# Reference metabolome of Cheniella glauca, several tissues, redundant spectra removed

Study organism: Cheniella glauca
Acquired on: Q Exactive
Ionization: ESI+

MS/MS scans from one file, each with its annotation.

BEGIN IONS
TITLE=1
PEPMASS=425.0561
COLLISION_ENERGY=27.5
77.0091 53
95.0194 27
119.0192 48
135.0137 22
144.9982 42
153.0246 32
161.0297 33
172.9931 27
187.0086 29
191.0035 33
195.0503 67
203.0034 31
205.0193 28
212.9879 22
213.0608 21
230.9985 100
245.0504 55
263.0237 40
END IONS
No annotation.

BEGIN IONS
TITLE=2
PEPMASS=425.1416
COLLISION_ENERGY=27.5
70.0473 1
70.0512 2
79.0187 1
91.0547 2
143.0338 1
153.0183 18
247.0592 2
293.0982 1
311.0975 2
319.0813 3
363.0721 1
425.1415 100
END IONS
Unknown.

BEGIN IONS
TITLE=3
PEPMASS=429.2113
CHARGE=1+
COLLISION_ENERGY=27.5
67.0551 18 C5H7+
69.0342 28 C4H5O+
79.0549 17 C6H7+
81.0341 88 C5H5O+
81.0706 26 C6H9+
83.0497 18 C5H7O+
83.0862 18 C6H11+
85.0290 22 C4H5O2+
91.0547 21 C7H7+
95.0496 23 C6H7O+
97.0288 46 C5H5O2+
105.0701 17 C8H9+
119.0858 17 C9H11+
147.1167 17 C11H15+
193.1224 52 C12H17O2+
211.1327 83 C12H19O3+
285.1698 17 C15H25O5+ (C6H8O4 lost)
429.2113 100 C21H33O9+ precursor
END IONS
Composition C21H33O9+; not identified further. Confidence 0.99.

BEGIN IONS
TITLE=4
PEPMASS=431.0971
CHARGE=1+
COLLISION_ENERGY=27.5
121.0286 4
153.0182 6 C7H5O4+
287.0547 100 C15H11O6+ (C6H8O4 lost)
288.0582 3
327.0499 5 C17H11O7+ (C4H8O3 lost)
431.0972 14 C21H19O10+ precursor
END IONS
Composition C21H19O10+; not identified further. Confidence 1.00.

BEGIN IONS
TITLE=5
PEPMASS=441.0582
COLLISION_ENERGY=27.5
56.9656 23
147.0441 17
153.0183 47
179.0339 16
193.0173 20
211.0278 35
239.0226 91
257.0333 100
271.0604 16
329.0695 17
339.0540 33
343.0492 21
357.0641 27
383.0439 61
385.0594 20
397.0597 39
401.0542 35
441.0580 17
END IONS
No annotation.

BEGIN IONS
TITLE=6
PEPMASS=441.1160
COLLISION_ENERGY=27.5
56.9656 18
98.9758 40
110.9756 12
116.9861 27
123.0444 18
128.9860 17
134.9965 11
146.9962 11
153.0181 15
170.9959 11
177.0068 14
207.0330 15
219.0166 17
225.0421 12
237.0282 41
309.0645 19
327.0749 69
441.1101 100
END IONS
Not annotated.

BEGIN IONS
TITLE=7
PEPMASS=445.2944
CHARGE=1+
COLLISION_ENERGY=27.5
55.0551 16 C4H7+
67.0550 42 C5H7+
79.0549 39 C6H7+
81.0705 38 C6H9+
91.0547 50 C7H7+
93.0703 35 C7H9+
95.0860 23 C7H11+
105.0702 50 C8H9+
117.0701 22 C9H9+
119.0857 24 C9H11+
129.0700 18 C10H9+
131.0856 39 C10H11+
143.0856 18 C11H11+
145.1010 20 C11H13+
353.2464 19
371.2575 20 C24H35O3+ (C3H6O2 lost)
389.2675 20 C24H37O4+ (C3H4O lost)
445.2945 100 C27H41O5+ precursor
END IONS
Composition C27H41O5+; not identified further. Confidence 0.99.

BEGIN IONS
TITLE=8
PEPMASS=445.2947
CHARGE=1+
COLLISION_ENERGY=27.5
55.0551 18 C4H7+
67.0550 46 C5H7+
79.0549 40 C6H7+
81.0706 40 C6H9+
91.0548 55 C7H7+
93.0704 36 C7H9+
95.0860 27 C7H11+
105.0703 49 C8H9+
107.0860 18 C8H11+
117.0702 24 C9H9+
119.0858 31 C9H11+
129.0700 18 C10H9+
131.0856 42 C10H11+
145.1012 24 C11H13+
353.2471 20 C24H33O2+ (C3H8O3 lost)
371.2581 19 C24H35O3+ (C3H6O2 lost)
389.2688 18 C24H37O4+ (C3H4O lost)
445.2952 100 C27H41O5+ precursor
END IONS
Composition C27H41O5+; not identified further. Confidence 0.99.

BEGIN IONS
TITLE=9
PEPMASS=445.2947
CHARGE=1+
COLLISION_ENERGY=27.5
55.0551 15 C4H7+
67.0550 31 C5H7+
79.0549 27 C6H7+
81.0705 33 C6H9+
91.0547 39 C7H7+
93.0705 26 C7H9+
95.0860 21 C7H11+
105.0703 43 C8H9+
117.0701 20 C9H9+
119.0858 29 C9H11+
129.0700 14 C10H9+
131.0856 36 C10H11+
143.0856 18 C11H11+
145.1011 22 C11H13+
353.2475 21 C24H33O2+ (C3H8O3 lost)
371.2576 16 C24H35O3+ (C3H6O2 lost)
389.2690 16 C24H37O4+ (C3H4O lost)
445.2951 100 C27H41O5+ precursor
END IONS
Composition C27H41O5+; not identified further. Confidence 0.99.

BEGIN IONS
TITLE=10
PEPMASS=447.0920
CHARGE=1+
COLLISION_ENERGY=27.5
153.0182 14 C7H5O4+
203.0339 6 C11H7O4+
269.0445 5 C15H9O5+ (C6H10O6 lost)
285.0395 6 C15H9O6+ (C6H10O5 lost)
286.0470 6
297.0393 15 C16H9O6+ (C5H10O5 lost)
303.0496 5 C15H11O7+ (C6H8O4 lost)
313.0342 27 C16H9O7+ (C5H10O4 lost)
314.0418 8
329.0290 11 C16H9O8+ (C5H10O3 lost)
341.0652 8 C18H13O7+ (C3H6O4 lost)
343.0448 100 C17H11O8+ (C4H8O3 lost)
347.0540 5 C20H11O6+ (CH8O5 lost)
351.0502 5 C19H11O7+ (C2H8O4 lost)
369.0602 8 C19H13O8+ (C2H6O3 lost)
393.0604 40 C21H13O8+ (3 H2O lost)
411.0710 19 C21H15O9+ (2 H2O lost)
447.0918 21 C21H19O11+ precursor
END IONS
Composition C21H19O11+; not identified further. Confidence 1.00.

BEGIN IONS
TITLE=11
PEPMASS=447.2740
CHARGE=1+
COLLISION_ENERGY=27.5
55.0551 30 C4H7+
67.0551 61 C5H7+
79.0549 64 C6H7+
81.0341 60 C5H5O+
81.0705 46 C6H9+
83.0862 23 C6H11+
91.0548 63 C7H7+
93.0704 47 C7H9+
95.0496 43 C6H7O+
105.0702 43 C8H9+
107.0860 33 C8H11+
117.0700 22 C9H9+
119.0857 28 C9H11+
131.0858 23 C10H11+
135.1170 31 C10H15+
193.1223 23 C12H17O2+
355.2259 26 C23H31O3+ (C3H8O3 lost)
447.2736 100 C26H39O6+ precursor
END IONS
Composition C26H39O6+; not identified further. Confidence 0.99.

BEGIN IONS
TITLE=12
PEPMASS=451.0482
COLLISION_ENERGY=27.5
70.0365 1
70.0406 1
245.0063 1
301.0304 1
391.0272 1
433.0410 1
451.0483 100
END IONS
Not annotated.
